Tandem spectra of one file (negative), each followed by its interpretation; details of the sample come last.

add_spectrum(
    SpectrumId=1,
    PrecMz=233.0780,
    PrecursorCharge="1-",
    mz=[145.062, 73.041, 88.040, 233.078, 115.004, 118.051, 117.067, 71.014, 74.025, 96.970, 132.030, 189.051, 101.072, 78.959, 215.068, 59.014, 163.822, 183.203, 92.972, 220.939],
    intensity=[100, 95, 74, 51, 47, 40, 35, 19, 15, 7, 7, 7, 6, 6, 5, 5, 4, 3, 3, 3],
    ion=["C5H9N2O3- (C3H4O3 lost)", "C2H5N2O-", "C3H6NO2-", "precursor", "C4H3O4-", "C4H8NO3-", "C4H9N2O2-", "C3H3O2-", "C2H4NO2-", "", "C4H6NO4-", "C6H9N2O5- (C2H4O lost)", "C4H9N2O-", "", "C8H11N2O5- (H2O lost)", "C2H3O2-", "", "", "", ""]
)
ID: The ion is C8H13N2O6-. Class: Carboxylic acids and derivatives. Confidence 1.00. Observed at 746 s. Collision energy 77.

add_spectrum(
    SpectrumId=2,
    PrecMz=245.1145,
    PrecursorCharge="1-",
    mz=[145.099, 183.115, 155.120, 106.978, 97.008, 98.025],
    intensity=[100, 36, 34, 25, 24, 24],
    ion=["C6H13N2O2-", "", "C8H15N2O- (C2H2O4 lost)", "", "", "C4H4NO2-"]
)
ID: C10H17N2O5-; most likely C10H18N2O5 as [M-H]-. No structure assigned. Class: Carboxylic acids and derivatives. Confidence 0.97. Observed at 749 s. Collision energy 77.
Structure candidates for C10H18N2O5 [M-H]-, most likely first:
  6-amino-2-(3-carboxypropanoylamino)hexanoic acid, NCCCCC(NC(=O)CCC(=O)O)C(=O)O 0.35
  none of these 0.65

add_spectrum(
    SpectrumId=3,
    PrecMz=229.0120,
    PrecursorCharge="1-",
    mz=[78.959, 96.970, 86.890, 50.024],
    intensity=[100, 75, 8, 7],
    ion=["O3P-", "H2O4P-", "", ""]
)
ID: C5H10O8P-; most likely C5H11O8P as [M-H]-. No structure assigned. Confidence 0.96. Observed at 749 s. Collision energy 77.
Structure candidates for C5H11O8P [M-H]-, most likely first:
  Ribulose 5-phosphate, O=C(CO)C(O)C(O)COP(=O)(O)O 0.15
  Ribose 5-phosphate, O=P(O)(O)OCC1OC(O)C(O)C1O 0.12
  ribose 1-phosphate, O=P(O)(O)OC1OC(CO)C(O)C1O 0.08
  none of these 0.65

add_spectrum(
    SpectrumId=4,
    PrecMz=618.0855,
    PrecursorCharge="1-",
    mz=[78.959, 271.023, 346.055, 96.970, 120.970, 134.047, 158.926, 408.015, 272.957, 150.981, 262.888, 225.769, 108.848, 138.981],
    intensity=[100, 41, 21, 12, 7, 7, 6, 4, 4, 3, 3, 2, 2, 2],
    ion=["O3P-", "C7H12O9P-", "", "H2O4P-", "C2H2O4P-", "C5H4N5-", "", "", "", "", "", "", "", ""]
)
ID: The ion is C17H26N5O16P2-. Class: Purine nucleotides. Confidence 1.00. Observed at 764 s. Collision energy 77.

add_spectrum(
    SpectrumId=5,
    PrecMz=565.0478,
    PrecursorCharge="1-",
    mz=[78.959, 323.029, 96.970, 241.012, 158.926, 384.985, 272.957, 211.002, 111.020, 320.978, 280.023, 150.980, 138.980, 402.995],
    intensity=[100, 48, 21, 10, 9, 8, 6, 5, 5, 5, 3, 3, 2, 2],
    ion=["O3P-", "C9H12N2O9P-", "H2O4P-", "C6H10O8P-", "", "C9H11N2O11P2-", "C5H7O9P2-", "C5H8O7P-", "C4H3N2O2-", "C6H11O11P2-", "C8H11NO8P-", "C3H4O5P-", "C2H4O5P-", "C9H13N2O12P2-"]
)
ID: [M-H]-, C15H24N2O17P2, O=c1ccn(C2OC(COP(=O)(O)OP(=O)(O)OC3OC(CO)C(O)C(O)C3O)C(O)C2O)c(=O)[nH]1, Uridine diphosphate glucose [level 2] Stereochemistry is not determined. Class: Nucleosides, nucleotides, and analogues > Pyrimidine nucleotides. Observed at 762 s. Collision energy 77.

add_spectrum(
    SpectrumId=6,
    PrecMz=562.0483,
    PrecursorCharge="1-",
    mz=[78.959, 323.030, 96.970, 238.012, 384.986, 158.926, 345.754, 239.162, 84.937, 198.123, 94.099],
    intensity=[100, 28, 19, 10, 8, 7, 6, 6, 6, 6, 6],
    ion=["O3P-", "C9H12N2O9P-", "H2O4P-", "", "C9H11N2O11P2-", "", "", "", "", "", ""]
)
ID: C15H22N3O16P2-; most likely C15H23N3O16P2 as [M-H]-. No structure assigned. Class: Pyrimidine nucleotides. Confidence 0.97. Observed at 742 s. Collision energy 77.
Structure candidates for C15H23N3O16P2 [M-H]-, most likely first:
  UDP-4-deoxy-4-formamido-arabinopyranose, O=CNC1COC(OP(=O)(O)OP(=O)(O)OCC2OC(n3ccc(=O)[nH]c3=O)C(O)C2O)C(O)C1O 0.15
  none of these 0.85

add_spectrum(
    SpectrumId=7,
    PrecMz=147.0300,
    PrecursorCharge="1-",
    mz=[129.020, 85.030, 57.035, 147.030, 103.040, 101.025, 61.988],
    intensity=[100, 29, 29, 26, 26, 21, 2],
    ion=["C5H5O4- (H2O lost)", "C4H5O2- (CH2O3 lost)", "C3H5O- (C2H2O4 lost)", "precursor", "C4H7O3- (CO2 lost)", "C4H5O3- (CH2O2 lost)", ""]
)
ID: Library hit: 2-Hydroxyglutaric acid; C5H8O5; [M-H]-; O=C(O)CCC(O)C(=O)O. The isomer 3-Hydroxyglutaric acid (O=C(O)CC(O)CC(=O)O) fits about as well. Class: Hydroxy acids and derivatives. Observed at 746 s. Collision energy 77.

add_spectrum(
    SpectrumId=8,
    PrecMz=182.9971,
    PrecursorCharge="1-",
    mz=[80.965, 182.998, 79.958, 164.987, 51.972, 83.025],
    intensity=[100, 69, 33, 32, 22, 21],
    ion=["HO3S-", "precursor", "", "C4H5O5S- (H2O lost)", "", ""]
)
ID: The ion is C4H7O6S-. Confidence 1.00. Observed at 748 s. Collision energy 77.

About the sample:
Organism or sample type: Escherichia coli
Acquired on: Thermo Orbitrap Exploris 240
Dose: 4x MIC
Time: 2 h
Strain: clinical isolate
Material: bacterial cell pellet
Project: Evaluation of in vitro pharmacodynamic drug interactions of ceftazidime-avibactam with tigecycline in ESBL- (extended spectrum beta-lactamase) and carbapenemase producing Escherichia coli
